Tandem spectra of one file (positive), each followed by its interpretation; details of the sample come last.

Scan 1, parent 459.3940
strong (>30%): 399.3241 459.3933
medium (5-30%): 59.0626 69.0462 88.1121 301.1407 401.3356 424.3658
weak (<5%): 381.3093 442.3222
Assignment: Composition C29H51N2O2+; not identified further. This ion alone may not settle the call. Retention time: 255 s.
Peaks:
- 459.3933 = C29H51N2O2+ (precursor)
- 399.3241 = C27H43O2+ (loss of C2H8N2)
- 88.1121 = C5H14N+

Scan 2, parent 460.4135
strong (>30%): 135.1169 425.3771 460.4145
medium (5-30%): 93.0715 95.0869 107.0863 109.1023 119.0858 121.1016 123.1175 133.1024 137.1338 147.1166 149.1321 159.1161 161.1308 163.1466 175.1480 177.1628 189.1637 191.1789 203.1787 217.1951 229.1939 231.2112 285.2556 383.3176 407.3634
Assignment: C30H54NO2+; most likely C30H50O2 as [M+NH4]+. No structure assigned. Class: Prenol lipids. Retention time: 281 s.
Chance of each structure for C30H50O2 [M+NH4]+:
- diepoxysqualene, CC(=CCCC=C(C)CCC=C(C)CCC1OC1(C)C)CCC=C(C)CCC1OC1(C)C (0.11)
- CC(=CCCC=C(C)CCC1OC1(C)C)CCC=C(C)CCC=C(C)CCC1OC1(C)C (0.04)
- Lup-20(29)-ene-2alpha,3beta-diol, C=C(C)C1CCC2(C)CCC3(C)C(CCC4C5(C)CC(O)C(O)C(C)(C)C5CCC43C)C12 (0.03)
- other (0.82)
Peaks:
- 460.4145 = C30H54NO2+ (precursor)
- 425.3771 = C30H49O+ (loss of H2O + NH3)
- 231.2112 = C17H27+
- 229.1939 = C17H25+
- 217.1951 = C16H25+
- 203.1787 = C15H23+
- 191.1789 = C14H23+
- 189.1637 = C14H21+
- 177.1628 = C13H21+
- 175.1480 = C13H19+
- 159.1161 = C12H15+
- 149.1321 = C11H17+
- 147.1166 = C11H15+
- 135.1169 = C10H15+
- 123.1175 = C9H15+
- 121.1016 = C9H13+
- 119.0858 = C9H11+
- 107.0863 = C8H11+

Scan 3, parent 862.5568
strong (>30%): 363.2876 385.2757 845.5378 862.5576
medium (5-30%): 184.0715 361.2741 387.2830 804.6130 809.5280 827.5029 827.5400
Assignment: Composition C48H81NO10P+; not identified further. Retention time: 301 s.
Peaks:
- 862.5576 = C48H81NO10P+ (precursor)
- 809.5280 = C45H78O10P+ (loss of C3H3N)
- 363.2876 = C23H39O3+
- 361.2741 = C23H37O3+

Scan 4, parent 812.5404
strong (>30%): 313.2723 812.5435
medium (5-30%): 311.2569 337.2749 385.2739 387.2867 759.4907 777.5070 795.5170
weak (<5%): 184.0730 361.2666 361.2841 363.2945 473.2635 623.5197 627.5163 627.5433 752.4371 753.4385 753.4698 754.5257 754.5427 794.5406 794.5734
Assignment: Composition C44H79NO10P+; not identified further. Class: Glycerophospholipids. Retention time: 303 s.
Peaks:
- 812.5435 = C44H79NO10P+ (precursor)
- 795.5170 = C44H76O10P+ (loss of NH3)
- 777.5070 = C44H74O9P+ (loss of H2O + NH3)
- 753.4698 = C41H70O10P+ (loss of C3H9N)
- 627.5163 = C37H71O7+
- 473.2635 = C24H42O7P+
- 385.2739 = C25H37O3+
- 337.2749 = C21H37O3+
- 313.2723 = C19H37O3+
- 311.2569 = C19H35O3+
- 184.0730 = C5H15NO4P+

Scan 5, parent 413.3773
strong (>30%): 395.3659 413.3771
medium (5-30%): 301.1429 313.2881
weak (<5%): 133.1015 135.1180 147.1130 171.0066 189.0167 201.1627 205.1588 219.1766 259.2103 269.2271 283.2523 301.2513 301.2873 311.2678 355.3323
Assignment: Composition C29H49O+; not identified further. Retention time: 321 s.
Chance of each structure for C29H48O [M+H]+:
- 4,4-dimethyl-8,14-cholestadien-3beta-ol, CC(C)CCCC(C)C1CC=C2C3=C(CCC21C)C1(C)CCC(O)C(C)(C)C1CC3 (0.06)
- CC(C)CCCC(C)C1CCC2C3=CCC4C(C)(CCC(O)C4(C)C)C3=CCC21C (0.04)
- CC(C)=CCCC(C)C1CCC2C3=C(CCC21C)C1(C)CC(C)(C)C(O)CC1CC3 (0.04)
- 4alpha-Methylfecosterol, C=C(CCC(C)C1CCC2C3=C(CCC21C)C1(C)CCC(O)C(C)C1CC3)C(C)C (0.03)
- other (0.83)
Peaks:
- 413.3771 = C29H49O+ (precursor)
- 395.3659 = C29H47+ (loss of H2O)
- 313.2881 = C23H37+
- 301.2873 = C22H37+
- 301.2513 = C21H33O+
- 269.2271 = C20H29+
- 205.1588 = C14H21O+
- 201.1627 = C15H21+
- 133.1015 = C10H13+

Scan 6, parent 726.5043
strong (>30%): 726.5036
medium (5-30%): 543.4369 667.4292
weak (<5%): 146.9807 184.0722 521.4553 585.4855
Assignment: Composition C38H74NNaO8P+; not identified further. Retention time: 322 s.
Peaks:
- 726.5036 = C38H74NNaO8P+ (precursor)
- 667.4292 = C35H65NaO8P+ (loss of C3H9N)
- 585.4855 = C36H66NaO4+
- 543.4369 = C33H60NaO4+
- 146.9807 = C2H5NaO4P+

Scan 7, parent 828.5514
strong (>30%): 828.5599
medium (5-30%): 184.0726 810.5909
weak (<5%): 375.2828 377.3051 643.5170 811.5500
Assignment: [M+H]+ of PC 40:9, C48H78NO8P (rule-based lipid annotation). Retention time: 323 s.
Peaks:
- 828.5599 = C48H79NO8P+ (precursor)
- 377.3051 = C24H41O3+
- 184.0726 = C5H15NO4P+

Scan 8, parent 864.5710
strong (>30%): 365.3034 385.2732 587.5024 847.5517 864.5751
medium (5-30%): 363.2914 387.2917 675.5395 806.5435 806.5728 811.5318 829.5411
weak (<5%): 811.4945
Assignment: Composition C48H83NO10P+; not identified further. Class: Glycerophospholipids. Retention time: 323 s.
Peaks:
- 864.5751 = C48H83NO10P+ (precursor)
- 847.5517 = C48H80O10P+ (loss of NH3)
- 829.5411 = C48H78O9P+ (loss of H2O + NH3)
- 811.5318 = C44H78NO10P+•
- 587.5024 = C38H67O4+
- 365.3034 = C23H41O3+

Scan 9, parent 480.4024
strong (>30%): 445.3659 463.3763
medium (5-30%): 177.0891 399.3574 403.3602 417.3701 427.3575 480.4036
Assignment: C29H54NO4+; most likely C29H50O4 as [M+NH4]+. No structure assigned. Retention time: 329 s.
Chance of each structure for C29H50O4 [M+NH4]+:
- CC1=C(CCC(C)(O)CCCC(C)CCCC(C)CCCC(C)C)C(=O)C2(C)OC2(C)C1=O (0.16)
- Alpha-Tocospiro A, CC(=O)C1(O)C(C)=C(C)C(=O)C12CCC(C)(CCCC(C)CCCC(C)CCCC(C)C)O2 (0.15)
- CC1=C(C)C(=O)C2(CCC(C)(O)CCCC(C)CCCC(C)CCCC(C)C)OC2(C)C1=O (0.10)
- CC1=C2CCC(C)(CCCC(C)CCCC(C)CCCC(C)C)OC23OC3(C)C(C)(O)C1=O (0.07)
- CC(=O)C12OC(C)(CCCC(C)CCCC(C)CCCC(C)C)CCC1(O)C(=O)C(C)=C2C (0.05)
- other (0.47)
Peaks:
- 480.4036 = C29H54NO4+ (precursor)
- 463.3763 = C29H51O4+ (loss of NH3)
- 445.3659 = C29H49O3+ (loss of H2O + NH3)
- 427.3575 = C29H47O2+ (loss of 2 H2O + NH3)
- 417.3701 = C28H49O2+ (loss of CH5NO2)

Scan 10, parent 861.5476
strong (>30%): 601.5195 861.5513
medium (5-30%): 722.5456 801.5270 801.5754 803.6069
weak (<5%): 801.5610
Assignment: C45H82O13P+; most likely C45H81O13P as [M+H]+. No structure assigned. Class: Glycerophospholipids. Retention time: 346 s.
Peaks:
- 861.5513 = C45H82O13P+ (precursor)
- 801.5270 = C43H78O11P+ (loss of C2H4O2)
- 601.5195 = C39H69O4+

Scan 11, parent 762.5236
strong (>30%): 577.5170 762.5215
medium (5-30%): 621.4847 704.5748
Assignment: Fragments are those of a phosphatidylserine. Mass fits PS 34:1, C40H76NO10P, as [M+H]+. Retention time: 355 s.
Peaks:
- 762.5215 = C40H77NO10P+ (precursor)
- 621.4847 = C34H70O7P+
- 577.5170 = C37H69O4+

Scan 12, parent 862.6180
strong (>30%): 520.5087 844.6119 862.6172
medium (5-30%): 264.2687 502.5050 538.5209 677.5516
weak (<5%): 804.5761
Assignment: Ion C46H88NO13+; neutral C46H87NO13, RDBE 4; structure open. Retention time: 356 s.
Peaks:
- 862.6172 = C46H88NO13+ (precursor)
- 844.6119 = C46H86NO12+ (loss of H2O)
- 538.5209 = C34H68NO3+
- 520.5087 = C34H66NO2+
- 264.2687 = C18H34N+

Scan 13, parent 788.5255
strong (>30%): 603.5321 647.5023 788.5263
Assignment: Composition C45H75NO8P+; not identified further. Class: Glycerophospholipids. Retention time: 361 s.
Peaks:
- 788.5263 = C45H75NO8P+ (precursor)
- 647.5023 = C43H67O4+
- 603.5321 = C39H71O4+

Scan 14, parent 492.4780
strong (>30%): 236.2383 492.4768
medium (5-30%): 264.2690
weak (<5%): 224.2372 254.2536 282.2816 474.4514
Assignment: Composition C32H62NO2+; not identified further. Retention time: 372 s.
Peaks:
- 492.4768 = C32H62NO2+ (precursor)
- 264.2690 = C18H34N+
- 236.2383 = C16H30N+
- 224.2372 = C15H30N+

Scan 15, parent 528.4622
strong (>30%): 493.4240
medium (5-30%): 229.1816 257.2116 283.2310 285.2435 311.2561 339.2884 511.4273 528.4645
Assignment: C31H62NO5+; most likely C31H58O5 as [M+NH4]+. No structure assigned. Class: Glycerolipids. Retention time: 375 s.
Peaks:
- 528.4645 = C31H62NO5+ (precursor)
- 493.4240 = C31H57O4+ (loss of H2O + NH3)
- 339.2884 = C21H39O3+
- 311.2561 = C19H35O3+
- 285.2435 = C17H33O3+
- 257.2116 = C15H29O3+
- 229.1816 = C16H23N+•

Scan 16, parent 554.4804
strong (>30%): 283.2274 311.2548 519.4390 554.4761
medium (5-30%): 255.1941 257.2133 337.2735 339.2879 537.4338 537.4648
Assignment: C33H64NO5+; most likely C33H60O5 as [M+NH4]+. No structure assigned. Class: Glycerolipids. Retention time: 385 s.
Peaks:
- 554.4761 = C33H64NO5+ (precursor)
- 519.4390 = C33H59O4+ (loss of H2O + NH3)
- 339.2879 = C21H39O3+
- 337.2735 = C21H37O3+
- 283.2274 = C17H31O3+
- 255.1941 = C15H27O3+

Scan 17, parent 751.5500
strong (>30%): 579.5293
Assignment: C40H80O10P+; most likely C40H79O10P as [M+H]+. No structure assigned. Class: Glycerophospholipids. Retention time: 385 s.

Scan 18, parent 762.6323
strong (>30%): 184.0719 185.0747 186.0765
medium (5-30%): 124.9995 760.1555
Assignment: Lipid: PC O-35:0 (C43H88NO7P, [M+H]+). Retention time: 399 s.
Peaks:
- 186.0765 = C8H12NO4+
- 184.0719 = C9H12O4+•
- 124.9995 = C2H6O4P+

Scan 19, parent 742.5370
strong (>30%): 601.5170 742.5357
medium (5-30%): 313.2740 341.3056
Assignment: Composition C41H77NO8P+; not identified further. Class: Glycerophospholipids. Retention time: 408 s.
Peaks:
- 742.5357 = C41H77NO8P+ (precursor)
- 601.5170 = C39H69O4+
- 341.3056 = C21H41O3+
- 313.2740 = C19H37O3+

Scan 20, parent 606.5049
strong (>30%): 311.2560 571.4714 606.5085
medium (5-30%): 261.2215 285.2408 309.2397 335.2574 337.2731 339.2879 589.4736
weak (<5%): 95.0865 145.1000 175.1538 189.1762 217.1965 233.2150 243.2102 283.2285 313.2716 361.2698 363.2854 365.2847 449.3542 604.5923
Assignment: diacylglycerol; DG 34:4; C37H64O5; [M+NH4]+. Retention time: 416 s.
Peaks:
- 606.5085 = C37H68NO5+ (precursor)
- 571.4714 = C37H63O4+ (loss of H2O + NH3)
- 339.2879 = C21H39O3+
- 337.2731 = C21H37O3+
- 335.2574 = C21H35O3+
- 285.2408 = C17H33O3+
- 283.2285 = C20H29N+•
- 261.2215 = C18H29O+
- 243.2102 = C18H27+

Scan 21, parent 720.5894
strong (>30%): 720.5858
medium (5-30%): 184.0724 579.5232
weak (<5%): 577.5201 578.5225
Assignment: [M+H]+ of PC O-32:0, C40H82NO7P (rule-based lipid annotation). Retention time: 416 s.
Peaks:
- 720.5858 = C40H83NO7P+ (precursor)
- 577.5201 = C37H69O4+
- 184.0724 = C5H15NO4P+

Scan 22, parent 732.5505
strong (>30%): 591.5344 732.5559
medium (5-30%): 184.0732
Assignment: Composition C40H79NO8P+; not identified further. Class: Glycerophospholipids. Retention time: 421 s.
Peaks:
- 732.5559 = C40H79NO8P+ (precursor)
- 591.5344 = C38H71O4+
- 184.0732 = C5H15NO4P+

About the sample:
Organism or sample type: Homo sapiens
Medium: delipidated serum DMEM
Strain: HuH-7_Lok
Method: positive mode QTOF
Treatment: BSA-oleic acid
Dose: 200 uM
Material: cells
Genotype: LOC antisense knockdown
Time: 24 hours
Title: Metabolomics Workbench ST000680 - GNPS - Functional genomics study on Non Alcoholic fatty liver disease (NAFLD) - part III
Tags: Metabolomics Workbench, ST000680, MS analysis
